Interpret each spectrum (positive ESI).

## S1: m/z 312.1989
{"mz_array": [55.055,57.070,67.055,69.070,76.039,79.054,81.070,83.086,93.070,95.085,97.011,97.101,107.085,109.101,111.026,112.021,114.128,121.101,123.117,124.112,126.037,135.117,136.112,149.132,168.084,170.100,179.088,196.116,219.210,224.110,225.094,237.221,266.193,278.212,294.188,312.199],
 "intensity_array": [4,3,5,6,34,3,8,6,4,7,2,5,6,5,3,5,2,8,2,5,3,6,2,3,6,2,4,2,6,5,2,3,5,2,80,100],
 "label": ["C4H7+","","C5H7+","C5H9+","C2H6NO2+","C6H7+","C6H9+","C6H11+","C7H9+","C7H11+","","C7H13+","C8H11+","C8H13+","","C5H6NS+","","C9H13+","","C8H14N+","","C10H15+","","","C9H14NS+","","C11H15S+","","C16H27+","C12H18NOS+","","","C16H28NS+","","C17H28NOS+","C17H30NO2S+ precursor"]}
Interpretation: The ion is C17H30NO2S+. (p = 0.94). Retention time: 410 s.

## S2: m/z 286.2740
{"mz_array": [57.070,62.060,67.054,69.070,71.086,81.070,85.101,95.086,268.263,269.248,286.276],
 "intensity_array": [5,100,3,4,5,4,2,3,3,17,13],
 "label": ["C4H9+","C2H8NO+","C5H7+","C5H9+","C5H11+","C6H9+","C6H13+","C7H11+","C17H34NO+","C17H33O2+","C17H36NO2+ precursor"]}
Interpretation: [M+H]+, C17H35NO2, CCCCCCCCCCCCCCC(=O)NCCO, Pentadecanoyl Ethanolamide [level 2] Branching and double-bond position are not determined by this spectrum. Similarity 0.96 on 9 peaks. Retention time: 408 s.

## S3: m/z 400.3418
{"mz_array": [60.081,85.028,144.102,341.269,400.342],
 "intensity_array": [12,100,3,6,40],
 "label": ["C3H10N+","C4H5O2+","","C20H37O4+","C23H46NO4+ precursor"]}
Interpretation: The ion is C23H46NO4+. Class: Fatty Acyls. (p = 1.00). Retention time: 407 s.

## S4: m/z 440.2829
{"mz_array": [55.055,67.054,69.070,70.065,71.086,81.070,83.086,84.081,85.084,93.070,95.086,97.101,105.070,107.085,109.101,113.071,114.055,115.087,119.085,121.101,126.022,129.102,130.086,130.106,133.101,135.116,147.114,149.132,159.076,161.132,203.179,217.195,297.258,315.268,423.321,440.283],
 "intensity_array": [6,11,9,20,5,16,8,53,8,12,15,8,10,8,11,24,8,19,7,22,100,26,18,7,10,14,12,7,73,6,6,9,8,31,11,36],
 "label": ["C4H7+","C5H7+","C5H9+","C4H8N+","C5H11+","C6H9+","C6H11+","C5H10N+","","C7H9+","C7H11+","C7H13+","C8H9+","C8H11+","C8H13+","","C5H8NO2+","","C9H11+","C9H13+","C2H8NO3S+","","C6H12NO2+","","C10H13+","C10H15+","","C11H17+","","C12H17+","C15H23+","C16H25+","C22H33+","C22H35O+","","C24H42NO4S+ precursor"]}
Interpretation: The ion is C24H42NO4S+. (p = 0.97). Retention time: 408 s.

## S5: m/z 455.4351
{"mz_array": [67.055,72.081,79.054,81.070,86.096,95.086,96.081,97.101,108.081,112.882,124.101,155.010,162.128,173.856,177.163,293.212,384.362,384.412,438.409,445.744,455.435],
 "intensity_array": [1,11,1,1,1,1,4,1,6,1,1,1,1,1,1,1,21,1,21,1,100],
 "label": ["C5H7+","C4H10N+","C6H7+","C6H9+","C5H12N+","","C6H10N+","","C7H10N+","","","","C11H16N+","","","","C27H46N+","","C31H52N+","","C31H55N2+ precursor"]}
Interpretation: Ion C31H55N2+, likely [M+H]+ of C31H54N2; structure open. Class: Steroids and steroid derivatives. (p = 0.78). Retention time: 409 s.
Candidates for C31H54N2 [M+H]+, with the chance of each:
CC(C)CCCC(C)C1CCC2C3CCC4=CC(=NCCCCN)CCC4(C)C3CCC12C (in silico), p=0.16
none of these, p=0.84

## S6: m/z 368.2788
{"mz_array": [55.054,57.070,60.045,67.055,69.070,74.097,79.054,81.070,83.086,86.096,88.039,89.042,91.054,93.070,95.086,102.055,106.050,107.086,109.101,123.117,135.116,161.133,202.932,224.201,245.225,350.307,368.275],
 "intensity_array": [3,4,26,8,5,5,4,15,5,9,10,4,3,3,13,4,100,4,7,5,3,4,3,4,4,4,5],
 "label": ["","C4H9+","C2H6NO+","C5H7+","C5H9+","C4H12N+","","C6H9+","C6H11+","C5H12N+","C3H6NO2+","","","","C7H11+","","C3H8NO3+","","C8H13+","C9H15+","","","","","","","C21H38NO4+ precursor"]}
Interpretation: The ion is C21H38NO4+. (p = 1.00). Retention time: 406 s.

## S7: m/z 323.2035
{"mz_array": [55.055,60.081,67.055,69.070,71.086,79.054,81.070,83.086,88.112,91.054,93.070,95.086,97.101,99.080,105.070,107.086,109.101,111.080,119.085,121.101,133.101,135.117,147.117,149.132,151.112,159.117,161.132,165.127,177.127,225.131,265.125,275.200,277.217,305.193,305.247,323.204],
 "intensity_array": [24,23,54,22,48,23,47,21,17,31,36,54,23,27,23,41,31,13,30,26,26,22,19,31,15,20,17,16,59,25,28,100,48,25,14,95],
 "label": ["C4H7+","","C5H7+","C5H9+","C5H11+","C6H7+","C6H9+","C6H11+","","C7H7+","C7H9+","C7H11+","C7H13+","C6H11O+","C8H9+","C8H11+","C8H13+","C7H11O+","C9H11+","C9H13+","C10H13+","C10H15+","C11H15+","C11H17+","C10H15O+","C12H15+","C12H17+","C11H17O+","C12H17O+","C13H21OS+","C15H21O2S+","C18H27O2+","C18H29O2+","C19H29OS+","","C19H31O2S+ precursor"]}
Interpretation: Ion formula probably C19H31O2S+. (p = 0.52). Retention time: 406 s.

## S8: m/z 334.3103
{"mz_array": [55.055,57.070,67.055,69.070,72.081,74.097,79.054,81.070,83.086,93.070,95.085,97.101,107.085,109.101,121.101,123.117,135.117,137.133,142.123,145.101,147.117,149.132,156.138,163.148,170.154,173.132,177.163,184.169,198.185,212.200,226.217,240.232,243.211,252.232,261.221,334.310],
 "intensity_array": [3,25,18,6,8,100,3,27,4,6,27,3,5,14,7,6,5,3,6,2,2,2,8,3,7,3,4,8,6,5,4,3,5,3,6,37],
 "label": ["","C4H9+","C5H7+","C5H9+","C4H10N+","C4H12N+","","C6H9+","C6H11+","C7H9+","C7H11+","","C8H11+","C8H13+","C9H13+","C9H15+","C10H15+","","C8H16NO+","","","","C9H18NO+","","C10H20NO+","","C13H21+","C11H22NO+","C12H24NO+","C13H26NO+","C14H28NO+","","","","C18H29O+","C22H40NO+ precursor"]}
Interpretation: The ion is C22H40NO+. (p = 1.00). Retention time: 409 s.

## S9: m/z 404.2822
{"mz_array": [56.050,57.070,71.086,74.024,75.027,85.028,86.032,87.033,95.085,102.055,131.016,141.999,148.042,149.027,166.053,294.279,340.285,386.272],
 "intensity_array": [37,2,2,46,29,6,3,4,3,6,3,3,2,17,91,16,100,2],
 "label": ["C3H6N+","","","C2H4NO2+","C3H7S+","C4H5O2+","","","","C4H8NO2+","","","","C5H9O3S+","C5H12NO3S+","C19H36NO+","C20H38NO3+",""]}
Interpretation: Ion C21H42NO4S+, likely [M+H]+ of C21H41NO4S; structure open. (p = 1.00). Retention time: 406 s.
Candidates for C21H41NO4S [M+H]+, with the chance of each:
2-(hexadecanoylamino)-4-methylsulfinylbutanoic acid, CCCCCCCCCCCCCCCC(=O)NC(CCS(C)=O)C(=O)O (in silico), p=0.16
none of these, p=0.84

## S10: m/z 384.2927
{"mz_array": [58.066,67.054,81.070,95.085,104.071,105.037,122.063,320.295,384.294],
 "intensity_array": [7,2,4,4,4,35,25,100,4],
 "label": ["C3H8N+","","C6H9+","","","C4H9OS+","C4H12NOS+","C21H38NO+","C22H42NO2S+ precursor"]}
Interpretation: Ion formula probably C22H42NO2S+. (p = 0.58). Retention time: 410 s.

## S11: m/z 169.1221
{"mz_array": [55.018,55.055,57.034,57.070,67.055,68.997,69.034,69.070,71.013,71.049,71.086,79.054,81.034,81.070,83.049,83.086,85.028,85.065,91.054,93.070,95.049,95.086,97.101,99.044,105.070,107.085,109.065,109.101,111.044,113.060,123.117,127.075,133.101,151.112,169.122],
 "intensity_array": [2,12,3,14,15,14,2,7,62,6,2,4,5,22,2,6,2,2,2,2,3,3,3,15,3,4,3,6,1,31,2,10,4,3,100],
 "label": ["","C4H7+","C3H5O+","C4H9+","C5H7+","C3HO2+","","C5H9+","C3H3O2+","C4H7O+","","C6H7+","C5H5O+","C6H9+","","C6H11+","","","","","C6H7O+","C7H11+","C7H13+","C5H7O2+","C8H9+","C8H11+","C7H9O+","C8H13+","","C6H9O2+","","C7H11O2+","C10H13+","C10H15O+","C10H17O2+ precursor"]}
Interpretation: The ion is C10H17O2+. (p = 1.00). Retention time: 411 s.

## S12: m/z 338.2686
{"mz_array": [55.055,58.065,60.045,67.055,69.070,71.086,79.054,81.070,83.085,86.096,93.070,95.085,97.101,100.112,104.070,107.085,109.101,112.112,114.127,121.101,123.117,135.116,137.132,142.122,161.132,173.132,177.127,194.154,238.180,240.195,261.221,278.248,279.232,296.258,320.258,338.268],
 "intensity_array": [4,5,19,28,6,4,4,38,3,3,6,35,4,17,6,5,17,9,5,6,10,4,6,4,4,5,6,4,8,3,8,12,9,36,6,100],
 "label": ["C4H7+","C3H8N+","C2H6NO+","C5H7+","C5H9+","C5H11+","C6H7+","C6H9+","C6H11+","C5H12N+","C7H9+","C7H11+","C7H13+","C6H14N+","C4H10NO2+","C8H11+","C8H13+","C7H14N+","C7H16N+","C9H13+","C9H15+","C10H15+","C10H17+","C8H16NO+","C12H17+","C13H17+","C12H17O+","C12H20NO+","C14H24NO2+","C14H26NO2+","C18H29O+","C18H32NO+","C18H31O2+","C18H34NO2+","C20H34NO2+","C20H36NO3+ precursor"]}
Interpretation: The ion is C20H36NO3+. (p = 1.00). Retention time: 411 s.

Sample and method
Source given for the study: environmental samples
Acquired on: Q Exactive
Sample: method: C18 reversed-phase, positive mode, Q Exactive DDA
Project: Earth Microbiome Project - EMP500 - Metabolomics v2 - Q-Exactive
